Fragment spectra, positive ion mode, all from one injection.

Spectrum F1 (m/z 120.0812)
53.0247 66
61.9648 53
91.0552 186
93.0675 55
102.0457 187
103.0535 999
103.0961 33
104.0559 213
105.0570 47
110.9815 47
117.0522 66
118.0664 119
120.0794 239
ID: The ion is C8H10N+. RT = 0.6 min.
Assigned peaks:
91.0552: C7H7+ loss of CH3N
103.0535: C8H7+ loss of NH3

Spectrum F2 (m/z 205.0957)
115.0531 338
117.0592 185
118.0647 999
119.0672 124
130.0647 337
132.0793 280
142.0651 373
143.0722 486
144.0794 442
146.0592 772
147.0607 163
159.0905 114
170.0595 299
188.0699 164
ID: Tryptophan, C11H12N2O2, [M+H]+, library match (level 2). SMILES NC(Cc1c[nH]c2ccccc12)C(=O)O. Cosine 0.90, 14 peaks. RT = 0.6 min.
Assigned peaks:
115.0531: C9H7+ loss of C2H6N2O2
118.0647: C8H8N+ (*c1c[nH]c2ccccc12)
130.0647: C9H8N+ indolylmethyl (quinolinium)
132.0793: C9H10N+ (*Cc1c[nH]c2ccccc12)
142.0651: C10H8N+ loss of CH5NO2
144.0794: C10H10N+ loss of CH3NO2
146.0592: C9H8NO+ loss of C2H5NO
159.0905: C10H11N2+ tryptophan immonium
170.0595: C11H8NO+ loss of H2O + NH3
188.0699: C11H10NO2+ loss of NH3

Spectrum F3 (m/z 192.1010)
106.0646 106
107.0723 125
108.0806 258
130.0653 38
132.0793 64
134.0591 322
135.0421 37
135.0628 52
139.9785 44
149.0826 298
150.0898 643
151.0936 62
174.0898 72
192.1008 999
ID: The ion is C11H14NO2+. RT = 2.1 min.
Assigned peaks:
106.0646: C7H8N+ loss of C4H6O2
108.0806: C7H10N+ loss of C4H4O2
130.0653: C9H8N+ loss of C2H6O2
132.0793: C9H10N+ loss of C2H4O2
134.0591: C8H8NO+ loss of C3H6O
135.0421: C8H7O2+ loss of C3H7N
150.0898: C9H12NO+ loss of C2H2O
174.0898: C11H12NO+ loss of H2O
192.1008: C11H14NO2+ precursor

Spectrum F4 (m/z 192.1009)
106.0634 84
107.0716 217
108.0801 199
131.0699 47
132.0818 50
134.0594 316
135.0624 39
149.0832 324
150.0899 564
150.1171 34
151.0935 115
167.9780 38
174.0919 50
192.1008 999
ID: The ion is C11H14NO2+. RT = 2.1 min.
Assigned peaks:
106.0634: C7H8N+ loss of C4H6O2
108.0801: C7H10N+ loss of C4H4O2
132.0818: C9H10N+ loss of C2H4O2
134.0594: C8H8NO+ loss of C3H6O
150.0899: C9H12NO+ loss of C2H2O
174.0919: C11H12NO+ loss of H2O
192.1008: C11H14NO2+ precursor

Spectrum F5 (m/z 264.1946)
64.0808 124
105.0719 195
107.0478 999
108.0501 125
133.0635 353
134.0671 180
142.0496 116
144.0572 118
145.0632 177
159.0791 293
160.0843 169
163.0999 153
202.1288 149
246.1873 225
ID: C16H26NO2+; most likely C16H25NO2 as [M+H]+. No structure assigned. RT = 3.0 min.
Assigned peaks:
107.0478: C7H7O+ loss of C9H19NO
133.0635: C9H9O+ loss of C7H17NO
145.0632: C10H9O+ loss of C6H17NO
246.1873: C16H24NO+ loss of H2O
Structure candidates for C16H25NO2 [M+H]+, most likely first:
Desvenlafaxine, CN(C)CC(c1ccc(O)cc1)C1(O)CCCCC1 (0.38)
not listed (0.62)

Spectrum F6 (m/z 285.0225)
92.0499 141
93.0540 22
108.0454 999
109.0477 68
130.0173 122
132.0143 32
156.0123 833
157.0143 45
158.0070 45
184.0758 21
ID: Sulfachloropyridazine, Nc1ccc(S(=O)(=O)Nc2ccc(Cl)nn2)cc1 or a close isomer (C10H9ClN4O2S, [M+H]+). RT = 3.6 min.
Assigned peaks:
92.0499: C6H6N+ loss of C4H4ClN3O2S
108.0454: C6H6NO+ loss of C4H4ClN3OS
130.0173: C4H5ClN3+ loss of C6H5NO2S
156.0123: C6H6NO2S+ loss of C4H4ClN3
Structure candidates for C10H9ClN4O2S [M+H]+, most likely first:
Sulfachloropyridazine, Nc1ccc(S(=O)(=O)Nc2ccc(Cl)nn2)cc1 (0.42)
Sulfaclozine, Nc1ccc(S(=O)(=O)Nc2cncc(Cl)n2)cc1 (0.06)
not listed (0.52)

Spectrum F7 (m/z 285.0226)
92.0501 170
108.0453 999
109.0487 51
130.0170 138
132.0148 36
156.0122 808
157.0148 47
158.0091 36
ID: Sulfachloropyridazine, Nc1ccc(S(=O)(=O)Nc2ccc(Cl)nn2)cc1 or a close isomer (C10H9ClN4O2S, [M+H]+). RT = 3.6 min.
Assigned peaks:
92.0501: C6H6N+ loss of C4H4ClN3O2S
108.0453: C6H6NO+ loss of C4H4ClN3OS
130.0170: C4H5ClN3+ loss of C6H5NO2S
156.0122: C6H6NO2S+ loss of C4H4ClN3
Structure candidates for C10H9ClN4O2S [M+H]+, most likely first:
Sulfachloropyridazine, Nc1ccc(S(=O)(=O)Nc2ccc(Cl)nn2)cc1 (0.42)
Sulfaclozine, Nc1ccc(S(=O)(=O)Nc2cncc(Cl)n2)cc1 (0.06)
not listed (0.52)

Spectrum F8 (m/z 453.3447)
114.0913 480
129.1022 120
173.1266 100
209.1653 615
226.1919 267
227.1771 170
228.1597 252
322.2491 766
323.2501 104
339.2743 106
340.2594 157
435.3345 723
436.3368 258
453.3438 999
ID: The ion is C24H45N4O4+. RT = 3.7 min.
Assigned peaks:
114.0913: C6H12NO+
173.1266: C8H17N2O2+
209.1653: C12H21N2O+
226.1919: C12H24N3O+
228.1597: C12H22NO3+
339.2743: C18H35N4O2+ loss of C6H10O2
435.3345: C24H43N4O3+ loss of H2O
453.3438: C24H45N4O4+ precursor

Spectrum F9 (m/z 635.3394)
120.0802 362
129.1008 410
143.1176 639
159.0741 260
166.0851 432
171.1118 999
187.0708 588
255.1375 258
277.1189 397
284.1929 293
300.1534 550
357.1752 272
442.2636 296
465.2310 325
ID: C30H47N6O9+; most likely C30H46N6O9 as [M+H]+. No structure assigned. RT = 5.0 min.
Assigned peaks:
143.1176: C7H15N2O+
166.0851: C9H12NO2+
171.1118: C8H15N2O2+

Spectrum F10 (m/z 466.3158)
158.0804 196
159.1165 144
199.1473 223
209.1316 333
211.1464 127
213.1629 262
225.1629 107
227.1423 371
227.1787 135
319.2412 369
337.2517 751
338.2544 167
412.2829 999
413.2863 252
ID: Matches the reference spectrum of glycocholic acid. Formula C26H43NO6, ion [M+H]+, structure CC(CCC(=O)NCC(=O)O)C1CCC2C3C(O)CC4CC(O)CCC4(C)C3CC(O)C12C. RT = 6.2 min.
Assigned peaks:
158.0804: C7H12NO3+ (*C(C)CCC(=O)NCC(=O)O)
159.1165: C12H15+
199.1473: C15H19+
209.1316: C16H17+
211.1464: C16H19+
213.1629: C16H21+
225.1629: C17H21+
227.1423: C16H19O+
227.1787: C17H23+
319.2412: C24H31+ loss of C2H13NO6
337.2517: C24H33O+ loss of C2H11NO5
412.2829: C26H38NO3+ loss of 3 H2O

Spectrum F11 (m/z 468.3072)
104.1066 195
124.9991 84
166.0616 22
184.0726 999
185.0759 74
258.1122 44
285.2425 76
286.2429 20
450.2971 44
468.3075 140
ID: LPC 14:0, C22H46NO7P, [M+H]+; lysophosphatidylcholine by its class-specific fragments. RT = 7.9 min.
Assigned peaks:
104.1066: C5H14NO+
124.9991: C2H6O4P+
184.0726: C5H15NO4P+
258.1122: C8H21NO6P+
285.2425: C17H33O3+ loss of C5H14NO4P
450.2971: C22H45NO6P+ loss of H2O
468.3075: C22H47NO7P+ precursor

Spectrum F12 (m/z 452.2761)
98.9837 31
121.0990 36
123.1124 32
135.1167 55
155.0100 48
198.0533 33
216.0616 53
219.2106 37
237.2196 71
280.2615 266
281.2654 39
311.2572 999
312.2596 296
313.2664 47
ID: Fragments are those of a lysophosphatidylethanolamine. Mass fits LPE 16:1, C21H42NO7P, as [M+H]+. Double-bond position and branching are not determined. RT = 8.1 min.
Assigned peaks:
135.1167: C10H15+
155.0100: C3H8O5P+
216.0616: C5H15NO6P+
237.2196: C16H29O+
280.2615: C18H34NO+ loss of C3H9O6P
311.2572: C19H35O3+ loss of C2H8NO4P

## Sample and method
Organism: Homo sapiens
Mass spectrometer: maXis
Study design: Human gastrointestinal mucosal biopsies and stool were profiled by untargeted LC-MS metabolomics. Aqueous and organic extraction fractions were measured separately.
Preparation in this study: 2013 protocol into aqueous and organic fractions; UPLC-QTOF MS on a maXis instrument.
Run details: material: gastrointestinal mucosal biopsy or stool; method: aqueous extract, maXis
Dataset: Human dataset
Repository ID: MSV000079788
